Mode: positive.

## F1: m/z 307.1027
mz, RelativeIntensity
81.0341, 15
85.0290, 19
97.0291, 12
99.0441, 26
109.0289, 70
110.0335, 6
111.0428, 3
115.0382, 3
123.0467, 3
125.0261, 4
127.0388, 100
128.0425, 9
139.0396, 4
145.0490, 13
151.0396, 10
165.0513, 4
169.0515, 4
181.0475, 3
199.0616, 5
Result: Composition C12H19O9+; not identified further. (p = 1.00). RT = 23 s.
Assigned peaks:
151.0396 C8H7O3+ loss of C4H12O6
145.0490 C6H9O4+ loss of C6H10O5
127.0388 C6H7O3+ loss of C6H12O6
109.0289 C6H5O2+ loss of C6H14O7
99.0441 C5H7O2+
97.0291 C5H5O2+
85.0290 C4H5O2+
81.0341 C5H5O+

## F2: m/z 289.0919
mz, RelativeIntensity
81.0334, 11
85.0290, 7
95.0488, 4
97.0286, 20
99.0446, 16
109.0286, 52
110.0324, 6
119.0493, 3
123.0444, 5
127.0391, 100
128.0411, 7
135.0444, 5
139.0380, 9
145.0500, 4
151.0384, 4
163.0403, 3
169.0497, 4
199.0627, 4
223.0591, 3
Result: Composition C12H17O8+; not identified further. (p = 1.00). RT = 24 s.
Assigned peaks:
151.0384 C8H7O3+ loss of C4H10O5
135.0444 C8H7O2+ loss of C4H10O6
127.0391 C6H7O3+ loss of C6H10O5
123.0444 C7H7O2+ loss of C5H10O6
109.0286 C6H5O2+ loss of C6H12O6
99.0446 C5H7O2+ loss of C7H10O6
97.0286 C5H5O2+ loss of C7H12O6
85.0290 C4H5O2+
81.0334 C5H5O+

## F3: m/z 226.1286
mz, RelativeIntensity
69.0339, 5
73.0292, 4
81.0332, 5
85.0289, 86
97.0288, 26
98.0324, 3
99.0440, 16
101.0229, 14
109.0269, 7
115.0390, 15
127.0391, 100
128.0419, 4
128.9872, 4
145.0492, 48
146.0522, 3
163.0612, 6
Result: C8H20NO6+; most likely C8H16O6 as [M+NH4]+. No structure assigned. (p = 0.99). RT = 26 s.
Assigned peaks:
163.0612 C6H11O5+ loss of C2H9NO
145.0492 C6H9O4+ loss of C2H11NO2
127.0391 C6H7O3+ loss of C2H13NO3
115.0390 C5H7O3+ loss of C3H13NO3
101.0229 C4H5O3+ loss of C4H15NO3
99.0440 C5H7O2+ loss of C3H13NO4
97.0288 C5H5O2+ loss of C3H15NO4
85.0289 C4H5O2+ loss of C4H15NO4
81.0332 C5H5O+ loss of C3H15NO5
73.0292 C3H5O2+ loss of C5H15NO4
69.0339 C4H5O+ loss of C4H15NO5
Possible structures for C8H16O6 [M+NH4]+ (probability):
Eleutheroside C, CCOC1OC(CO)C(O)C(O)C1O 0.45
Ethyl beta-d-galactofuranoside, CCOC1OC(C(O)CO)C(O)C1O 0.13
other 0.42

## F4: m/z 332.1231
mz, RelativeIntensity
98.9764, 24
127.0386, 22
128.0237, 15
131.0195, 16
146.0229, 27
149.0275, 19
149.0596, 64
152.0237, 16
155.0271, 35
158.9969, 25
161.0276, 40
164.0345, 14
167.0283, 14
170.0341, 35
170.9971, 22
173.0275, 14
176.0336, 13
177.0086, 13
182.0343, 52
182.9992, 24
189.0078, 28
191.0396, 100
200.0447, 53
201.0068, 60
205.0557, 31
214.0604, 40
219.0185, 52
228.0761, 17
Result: Unassigned. RT = 26 s

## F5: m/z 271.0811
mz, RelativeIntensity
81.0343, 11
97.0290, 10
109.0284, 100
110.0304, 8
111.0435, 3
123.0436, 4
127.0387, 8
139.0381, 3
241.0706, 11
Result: Composition C12H15O7+; not identified further. (p = 1.00). RT = 28 s.
Assigned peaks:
241.0706 C11H13O6+ loss of CH2O
127.0387 C6H7O3+ loss of C6H8O4
123.0436 C7H7O2+ loss of C5H8O5
109.0284 C6H5O2+ loss of C6H10O5
97.0290 C5H5O2+ loss of C7H10O5
81.0343 C5H5O+ loss of C7H10O6

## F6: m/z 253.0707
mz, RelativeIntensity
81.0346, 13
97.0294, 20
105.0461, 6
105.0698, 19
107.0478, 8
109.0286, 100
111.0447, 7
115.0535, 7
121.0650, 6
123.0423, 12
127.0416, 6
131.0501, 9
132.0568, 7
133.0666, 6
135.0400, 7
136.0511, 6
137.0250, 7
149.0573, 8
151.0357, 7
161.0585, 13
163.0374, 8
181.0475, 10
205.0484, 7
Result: Composition C12H13O6+; not identified further. Another ion of the same compound would help confirm this. (p = 0.92). RT = 29 s.
Assigned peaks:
131.0501 C9H7O+ loss of C3H6O5
121.0650 C8H9O+ loss of C4H4O5
115.0535 C9H7+ loss of C3H6O6
111.0447 C6H7O2+ loss of C6H6O4
109.0286 C6H5O2+ loss of C6H8O4
105.0698 C8H9+ loss of C4H4O6
97.0294 C5H5O2+ loss of C7H8O4

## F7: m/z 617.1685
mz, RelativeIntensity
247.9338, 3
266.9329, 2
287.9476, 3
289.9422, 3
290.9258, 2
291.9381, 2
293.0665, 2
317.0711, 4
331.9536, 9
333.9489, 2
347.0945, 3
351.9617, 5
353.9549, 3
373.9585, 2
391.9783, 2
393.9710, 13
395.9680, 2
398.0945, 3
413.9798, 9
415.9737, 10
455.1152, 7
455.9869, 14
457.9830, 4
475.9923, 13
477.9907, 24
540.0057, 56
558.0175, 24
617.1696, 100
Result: Not annotated. RT = 71 s

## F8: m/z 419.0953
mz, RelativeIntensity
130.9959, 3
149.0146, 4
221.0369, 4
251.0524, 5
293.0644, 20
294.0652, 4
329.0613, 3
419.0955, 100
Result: C18H20NaO10+; most likely C18H20O10 as [M+Na]+. No structure assigned. (p = 0.90). RT = 178 s.
Assigned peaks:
419.0955 precursor
251.0524 C10H12NaO6+ loss of C8H8O4
130.9959 C2H4NaO5+

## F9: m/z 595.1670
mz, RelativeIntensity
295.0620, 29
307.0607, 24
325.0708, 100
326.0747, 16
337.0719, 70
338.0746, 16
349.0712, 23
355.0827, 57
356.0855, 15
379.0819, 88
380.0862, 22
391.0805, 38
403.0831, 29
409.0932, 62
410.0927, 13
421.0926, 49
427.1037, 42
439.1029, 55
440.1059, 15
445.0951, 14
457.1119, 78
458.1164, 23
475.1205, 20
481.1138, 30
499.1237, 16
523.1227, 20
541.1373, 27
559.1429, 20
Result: [M+H]+, C27H30O15, O=c1cc(-c2ccc(O)cc2)oc2c(C3OC(CO)C(O)C(O)C3O)c(O)c(C3OC(CO)C(O)C(O)C3O)c(O)c12, Vicenin 2 [level 2] Could also be 5,7-dihydroxy-3-(4-hydroxyphenyl)-6,8-bis[3,4,5-trihydroxy-6-(hydroxymethyl)oxan-2-yl]chromen-4-one (O=c1c(-c2ccc(O)cc2)coc2c(C3OC(CO)C(O)C(O)C3O)c(O)c(C3OC(CO)C(O)C(O)C3O)c(O)c12). RT = 200 s.
Assigned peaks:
559.1429 C27H27O13+ loss of 2 H2O
541.1373 C27H25O12+ loss of 3 H2O
523.1227 C27H23O11+ loss of H8O4
499.1237 C25H23O11+ loss of C2H8O4
481.1138 C25H21O10+ loss of C2H10O5
457.1119 C23H21O10+ loss of C4H10O5
427.1037 C22H19O9+ loss of C5H12O6
355.0827 C19H15O7+
337.0719 C19H13O6+
325.0708 C18H13O6+
307.0607 C18H11O5+
295.0620 C17H11O5+

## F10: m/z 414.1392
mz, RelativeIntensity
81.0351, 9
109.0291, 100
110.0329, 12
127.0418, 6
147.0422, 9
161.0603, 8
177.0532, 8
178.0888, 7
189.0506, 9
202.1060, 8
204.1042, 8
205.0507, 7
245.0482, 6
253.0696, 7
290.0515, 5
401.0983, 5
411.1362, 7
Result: Unassigned. RT = 211 s

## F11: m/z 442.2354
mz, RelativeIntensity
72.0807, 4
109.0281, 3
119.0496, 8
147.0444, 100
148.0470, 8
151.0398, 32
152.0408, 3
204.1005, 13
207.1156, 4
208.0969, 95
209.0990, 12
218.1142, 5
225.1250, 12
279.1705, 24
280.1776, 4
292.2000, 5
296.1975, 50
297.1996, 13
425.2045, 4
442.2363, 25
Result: C24H32N3O5+; most likely C24H31N3O5 as [M+H]+. No structure assigned. (p = 0.94). RT = 215 s.
Assigned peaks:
442.2363 precursor
296.1975 C15H26N3O3+ loss of C9H6O2
279.1705 C15H23N2O3+ loss of C9H9NO2
225.1250 C11H17N2O3+
218.1142 C8H16N3O4+
208.0969 C11H14NO3+
151.0398 C8H7O3+
147.0444 C9H7O2+
119.0496 C8H7O+
72.0807 C4H10N+
Possible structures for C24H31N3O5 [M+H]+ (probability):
COc1cc(C(=O)NCCCCNCCCNC(=O)C=Cc2ccc(O)cc2)ccc1O (in silico) 0.22
other 0.78

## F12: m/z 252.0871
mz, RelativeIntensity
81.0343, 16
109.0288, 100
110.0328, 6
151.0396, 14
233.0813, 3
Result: Best structure, with high confidence: Cirsiumaldehyde, O=Cc1ccc(COCc2ccc(C=O)o2)o1 (C12H10O5, [M+NH4]+). Class: Organooxygen compounds. (p = 0.96). RT = 232 s.
Assigned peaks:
151.0396 C8H7O3+ loss of C4H7NO2
109.0288 C6H5O2+ (*Cc1ccc(C=O)o1)
81.0343 C5H5O+ loss of C7H9NO4
Possible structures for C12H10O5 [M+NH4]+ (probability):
Cirsiumaldehyde, O=Cc1ccc(COCc2ccc(C=O)o2)o1 0.96
other 0.04

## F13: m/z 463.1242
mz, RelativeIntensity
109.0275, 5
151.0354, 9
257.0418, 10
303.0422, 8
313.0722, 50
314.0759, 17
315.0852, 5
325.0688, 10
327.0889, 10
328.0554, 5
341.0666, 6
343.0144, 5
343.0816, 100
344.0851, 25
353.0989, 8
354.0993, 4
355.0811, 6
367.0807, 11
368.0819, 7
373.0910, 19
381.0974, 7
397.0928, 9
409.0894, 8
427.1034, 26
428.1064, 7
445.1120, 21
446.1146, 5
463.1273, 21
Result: Composition C22H23O11+; not identified further. (p = 1.00). RT = 233 s.
Assigned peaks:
463.1273 precursor
445.1120 C22H21O10+ loss of H2O
427.1034 C22H19O9+ loss of 2 H2O
397.0928 C21H17O8+ loss of CH6O3
381.0974 C21H17O7+ loss of CH6O4
373.0910 C19H17O8+ loss of C3H6O3
367.0807 C20H15O7+ loss of C2H8O4
355.0811 C19H15O7+ loss of C3H8O4
343.0816 C18H15O7+ loss of C4H8O4
341.0666 C18H13O7+ loss of C4H10O4
315.0852 C17H15O6+ loss of C5H8O5
313.0722 C17H13O6+ loss of C5H10O5

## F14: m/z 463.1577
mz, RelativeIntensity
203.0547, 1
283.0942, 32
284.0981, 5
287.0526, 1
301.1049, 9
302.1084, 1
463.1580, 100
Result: C21H28NaO10+; most likely C21H28O10 as [M+Na]+. No structure assigned. (p = 0.97). RT = 243 s.
Assigned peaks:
463.1580 precursor
301.1049 C15H18NaO5+ loss of C6H10O5
283.0942 C15H16NaO4+ loss of C6H12O6
Possible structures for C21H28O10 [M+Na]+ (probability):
COc1ccc2ccc(=O)oc2c1CC(O)C(C)(C)OC1OC(CO)C(O)C(O)C1O 0.18
other 0.82

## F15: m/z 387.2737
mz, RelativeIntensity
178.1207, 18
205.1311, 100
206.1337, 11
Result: Composition C20H36N4NaO2+; not identified further. (p = 0.98). RT = 247 s.
Assigned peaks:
205.1311 C10H18N2NaO+ loss of C10H18N2O
178.1207 C9H17NNaO+

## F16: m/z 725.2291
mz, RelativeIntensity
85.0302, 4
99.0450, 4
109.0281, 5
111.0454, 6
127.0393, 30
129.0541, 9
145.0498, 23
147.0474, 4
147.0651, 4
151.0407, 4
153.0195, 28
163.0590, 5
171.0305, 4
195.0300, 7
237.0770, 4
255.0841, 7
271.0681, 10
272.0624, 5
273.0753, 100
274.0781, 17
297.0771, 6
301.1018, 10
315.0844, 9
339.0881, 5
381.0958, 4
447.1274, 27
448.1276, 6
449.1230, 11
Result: [M+H]+ of C33H40O18. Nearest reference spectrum Melitidin, CC1OC(OC2C(Oc3cc(O)c4c(c3)OC(c3ccc(O)cc3)CC4=O)OC(COC(=O)CC(C)(O)CC(=O)O)C(O)C2O)C(O)C(O)C1O; the fit is partial, so an isomer is as likely. RT = 258 s.
Assigned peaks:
381.0958 C21H17O7+
339.0881 C19H15O6+
297.0771 C17H13O5+
273.0753 C15H13O5+
237.0770 C12H13O5+
195.0300 C9H7O5+
147.0651 C6H11O4+
145.0498 C6H9O4+
129.0541 C6H9O3+
127.0393 C6H7O3+
109.0281 C6H5O2+
99.0450 C5H7O2+

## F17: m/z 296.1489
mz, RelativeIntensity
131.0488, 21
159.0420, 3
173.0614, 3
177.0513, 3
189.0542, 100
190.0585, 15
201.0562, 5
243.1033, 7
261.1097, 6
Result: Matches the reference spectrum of Meranzin. Formula C15H18O5, ion [M+NH4]+, structure COc1ccc2ccc(=O)oc2c1CC(O)C(C)(C)O. Stereochemistry is not determined. RT = 260 s.
Assigned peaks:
243.1033 C15H15O3+ loss of 2 H2O + NH3
131.0488 C9H7O+ loss of C6H15NO4

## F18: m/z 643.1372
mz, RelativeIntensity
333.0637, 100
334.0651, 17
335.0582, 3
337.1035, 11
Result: Composition C24H28N8NaO8S2+; not identified further. (p = 0.98). RT = 263 s

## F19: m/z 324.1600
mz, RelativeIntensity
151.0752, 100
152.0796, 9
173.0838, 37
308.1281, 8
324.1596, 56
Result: C20H22NO3+; most likely C20H21NO3 as [M+H]+. No structure assigned. (p = 0.81). RT = 264 s.
Assigned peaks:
324.1596 precursor
308.1281 C19H18NO3+ loss of CH4
173.0838 C11H11NO+•
151.0752 C9H11O2+ loss of C11H11NO
Possible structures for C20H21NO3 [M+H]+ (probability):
COc1ccc(CCc2cc(OC)c3ccccc3n2)cc1OC 0.38
3-[2-(3,4-dimethoxyphenyl)ethyl]-4-methoxyquinoline, COc1ccc(CCc2cnc3ccccc3c2OC)cc1OC 0.07
2-[2-(3,4-dimethoxyphenyl)ethyl]-1-methylquinolin-4-one, COc1ccc(CCc2cc(=O)c3ccccc3n2C)cc1OC 0.05
other 0.50

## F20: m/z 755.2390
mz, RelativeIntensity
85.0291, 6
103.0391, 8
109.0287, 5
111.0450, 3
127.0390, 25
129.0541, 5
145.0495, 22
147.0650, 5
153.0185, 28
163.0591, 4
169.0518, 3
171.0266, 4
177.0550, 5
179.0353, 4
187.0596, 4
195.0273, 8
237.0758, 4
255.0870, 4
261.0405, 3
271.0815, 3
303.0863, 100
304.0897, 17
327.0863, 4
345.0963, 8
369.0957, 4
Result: [M+H]+ of C34H42O19; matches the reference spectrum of COc1cc(C2CC(=O)c3c(O)cc(OC4OC(COC(=O)CC(C)(O)CC(=O)O)C(O)C(O)C4OC4OC(C)C(O)C(O)C4O)cc3O2)ccc1O. Stereochemistry is not determined. RT = 264 s.
Assigned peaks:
369.0957 C20H17O7+
345.0963 C18H17O7+
327.0863 C18H15O6+
303.0863 C16H15O6+
271.0815 C12H15O7+
261.0405 C13H9O6+
255.0870 C12H15O6+
237.0758 C12H13O5+
187.0596 C8H11O5+
177.0550 C10H9O3+
153.0185 C7H5O4+
147.0650 C6H11O4+
145.0495 C6H9O4+
129.0541 C6H9O3+
127.0390 C6H7O3+
111.0450 C6H7O2+
109.0287 C6H5O2+
103.0391 C4H7O3+
85.0291 C4H5O2+

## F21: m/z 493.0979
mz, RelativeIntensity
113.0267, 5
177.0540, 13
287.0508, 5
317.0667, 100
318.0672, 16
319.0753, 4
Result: C22H21O13+; most likely C22H20O13 as [M+H]+. No structure assigned. Class: Flavonoids. (p = 0.96). RT = 270 s.
Assigned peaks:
317.0667 C16H13O7+ loss of C6H8O6
177.0540 C10H9O3+

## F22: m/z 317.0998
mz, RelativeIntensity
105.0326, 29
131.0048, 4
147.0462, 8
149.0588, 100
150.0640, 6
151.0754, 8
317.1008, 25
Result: Unknown. RT = 282 s

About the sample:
Source given for the study: food metagenome
Mass spectrometer: maXis
Extract: ethanol extraction
Material: Spiced Jaegermeister 35.5% ABV
Beverage category: grain/grass
Method: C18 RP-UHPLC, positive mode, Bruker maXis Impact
Project: GFOP beverage
Keywords: food, beverage
